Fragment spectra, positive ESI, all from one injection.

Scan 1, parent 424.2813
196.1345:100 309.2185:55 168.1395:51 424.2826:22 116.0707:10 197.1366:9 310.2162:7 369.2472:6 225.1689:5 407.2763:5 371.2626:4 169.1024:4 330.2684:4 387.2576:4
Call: Likely formula C22H37N3O5 ([M+H]+, ion C22H38N3O5+). Elutes at 295 s.
Annotated peaks: 116.0707 C5H10NO2+ | 168.1395 C10H18NO+ | 169.1024 C13H13+ | 196.1345 C11H18NO2+ | 309.2185 C17H29N2O3+ | 424.2826 C22H38N3O5+ (precursor)

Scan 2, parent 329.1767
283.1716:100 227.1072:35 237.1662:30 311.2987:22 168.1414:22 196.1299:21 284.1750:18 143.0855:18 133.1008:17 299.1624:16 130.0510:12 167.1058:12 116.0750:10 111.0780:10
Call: Composition C20H25O4+; not identified further. Elutes at 297 s.
Annotated peaks: 143.0855 C11H11+ | 227.1072 C15H15O2+ | 237.1662 C18H21+ | 283.1716 C19H23O2+

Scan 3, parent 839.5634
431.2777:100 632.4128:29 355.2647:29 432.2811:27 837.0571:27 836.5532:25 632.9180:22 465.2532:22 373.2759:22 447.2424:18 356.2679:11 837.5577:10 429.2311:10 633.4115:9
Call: Composition C48H80NaO10+; not identified further. Likely class: Steroids and steroid derivatives. Elutes at 312 s.
Annotated peaks: 373.2759 C24H37O3+ | 429.2311 C25H33O6+ | 447.2424 C25H35O7+ | 465.2532 C25H37O8+

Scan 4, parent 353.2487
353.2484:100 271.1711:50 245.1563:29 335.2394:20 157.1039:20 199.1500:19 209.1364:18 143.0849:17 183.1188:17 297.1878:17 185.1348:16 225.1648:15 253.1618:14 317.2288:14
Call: Composition C24H33O2+; not identified further. Likely class: Steroids and steroid derivatives. Elutes at 319 s.
Annotated peaks: 183.1188 C14H15+ | 199.1500 C15H19+ | 225.1648 C17H21+ | 245.1563 C16H21O2+ | 271.1711 C18H23O2+ | 297.1878 C20H25O2+ | 317.2288 C24H29+ | 335.2394 C24H31O+ | 353.2484 C24H33O2+ (precursor)

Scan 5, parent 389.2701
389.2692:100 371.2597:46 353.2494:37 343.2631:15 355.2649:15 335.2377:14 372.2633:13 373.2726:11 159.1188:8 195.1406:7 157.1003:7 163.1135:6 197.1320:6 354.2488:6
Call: Composition C24H37O4+; not identified further. Likely class: Steroids and steroid derivatives. Elutes at 338 s.
Annotated peaks: 163.1135 C11H15O+ | 335.2377 C24H31O+ | 343.2631 C23H35O2+ | 353.2494 C24H33O2+ | 371.2597 C24H35O3+ | 389.2692 C24H37O4+ (precursor)

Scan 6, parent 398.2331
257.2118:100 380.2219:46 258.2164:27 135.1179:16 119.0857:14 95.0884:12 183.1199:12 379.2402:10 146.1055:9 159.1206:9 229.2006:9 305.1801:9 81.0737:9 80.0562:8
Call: LPE 12:0, C17H36NO7P, [M+H]+; lysophosphatidylethanolamine by its class-specific fragments. Elutes at 351 s.
Annotated peaks: 119.0857 C9H11+ | 135.1179 C10H15+ | 257.2118 C15H29O3+ | 380.2219 C17H35NO6P+

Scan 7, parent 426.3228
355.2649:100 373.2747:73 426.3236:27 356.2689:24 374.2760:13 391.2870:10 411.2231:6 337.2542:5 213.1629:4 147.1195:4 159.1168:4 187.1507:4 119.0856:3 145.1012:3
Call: C24H40O5, seen as [M+NH4]+. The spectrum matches cholic acid, C(CC(=O)O)C(C)C1CCC2C3C(O)CC4CC(O)CCC4(C)C3CC(O)C12C (MSI level 2). Belongs to Lipids and lipid-like molecules > Steroids and steroid derivatives. Elutes at 353 s.
Annotated peaks: 119.0856 C9H11+ | 145.1012 C11H13+ | 159.1168 C12H15+ | 337.2542 C24H33O+ | 355.2649 C24H35O2+ | 373.2747 C24H37O3+ | 391.2870 C24H39O4+ | 426.3236 C24H44NO5+ (precursor)

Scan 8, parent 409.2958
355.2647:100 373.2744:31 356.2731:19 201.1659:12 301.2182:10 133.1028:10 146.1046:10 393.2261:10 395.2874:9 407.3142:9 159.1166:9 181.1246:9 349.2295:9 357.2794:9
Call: Composition C24H41O5+; not identified further. Likely class: Steroids and steroid derivatives. Elutes at 354 s.
Chance of each structure for C24H40O5 [M+H]+: Muricholic acid, CC(CCC(=O)O)C1CCC2C3C(O)C(O)C4CC(O)CCC4(C)C3CCC12C, p=0.10 | cholic acid, CC(CCC(=O)O)C1CCC2C3C(O)CC4CC(O)CCC4(C)C3CC(O)C12C, p=0.05 | CC(CCC(=O)O)C1CCC2C3CC(O)C4C(O)CCCC4(C)C3CC(O)C12C, p=0.03 | CC(CCC(=O)O)C1CC(O)C2C3CCC4CC(O)CCC4(C)C3C(O)CC12C, p=0.03 | none of these, p=0.79
Annotated peaks: 133.1028 C10H13+ | 201.1659 C15H21+ | 355.2647 C24H35O2+ | 356.2731 C24H36O2+• | 373.2744 C24H37O3+

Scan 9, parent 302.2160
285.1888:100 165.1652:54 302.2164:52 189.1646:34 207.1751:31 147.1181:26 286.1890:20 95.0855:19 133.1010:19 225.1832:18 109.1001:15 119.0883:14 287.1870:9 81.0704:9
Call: Composition C16H32NO2S+; not identified further. Elutes at 362 s.
Annotated peaks: 81.0704 C6H9+ | 95.0855 C7H11+ | 133.1010 C10H13+ | 147.1181 C11H15+ | 165.1652 C12H21+ | 189.1646 C14H21+ | 207.1751 C14H23O+ | 285.1888 C16H29O2S+ | 302.2164 C16H32NO2S+ (precursor)

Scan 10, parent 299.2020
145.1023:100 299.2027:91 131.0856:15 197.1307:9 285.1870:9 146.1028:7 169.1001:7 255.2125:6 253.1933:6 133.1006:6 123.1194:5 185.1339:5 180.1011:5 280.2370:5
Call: Composition C20H27O2+; not identified further. Elutes at 365 s.
Annotated peaks: 131.0856 C10H11+ | 145.1023 C11H13+ | 185.1339 C14H17+ | 255.2125 C19H27+ | 285.1870 C19H25O2+ | 299.2027 C20H27O2+ (precursor)

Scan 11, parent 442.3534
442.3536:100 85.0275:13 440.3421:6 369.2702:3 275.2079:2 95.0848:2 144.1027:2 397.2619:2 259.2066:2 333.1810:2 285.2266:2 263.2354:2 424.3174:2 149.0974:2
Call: Level 3: CAR 18:1;O | C25H47NO5 | [M+H]+. Only the carbons, unsaturation and extra oxygens of the chain are known. Elutes at 371 s.
Annotated peaks: 144.1027 C7H14NO2+ | 149.0974 C10H13O+ | 442.3536 C25H48NO5+ (precursor)

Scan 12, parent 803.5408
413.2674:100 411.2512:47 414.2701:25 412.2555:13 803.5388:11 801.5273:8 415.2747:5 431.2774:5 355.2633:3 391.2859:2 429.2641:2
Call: Composition C48H76NaO8+; not identified further. Likely class: Steroids and steroid derivatives. Elutes at 386 s.
Annotated peaks: 411.2512 C24H36NaO4+ | 413.2674 C24H38NaO4+ | 803.5388 C48H76NaO8+ (precursor)

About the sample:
Species: Mus musculus
Instrument: maXis
Study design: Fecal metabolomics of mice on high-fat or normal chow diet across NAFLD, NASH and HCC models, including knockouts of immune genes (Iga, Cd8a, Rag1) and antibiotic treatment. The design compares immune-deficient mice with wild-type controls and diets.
Preparation in this study: Feces extracted with ethanol-water (9:1), sulfadimethoxine internal standard; reverse-phase C18 LC-MS, ESI positive, maXis Impact HD.
Method: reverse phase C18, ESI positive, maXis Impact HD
Material: feces
Genotype: Rag1 knockout
Time: 11 months
Treatment: high-fat diet
Antibiotics: none
Strain: C57Bl/6
Health: NASH, obese, no b or t cells
Extract: ethanol-water (9:1)
Dataset: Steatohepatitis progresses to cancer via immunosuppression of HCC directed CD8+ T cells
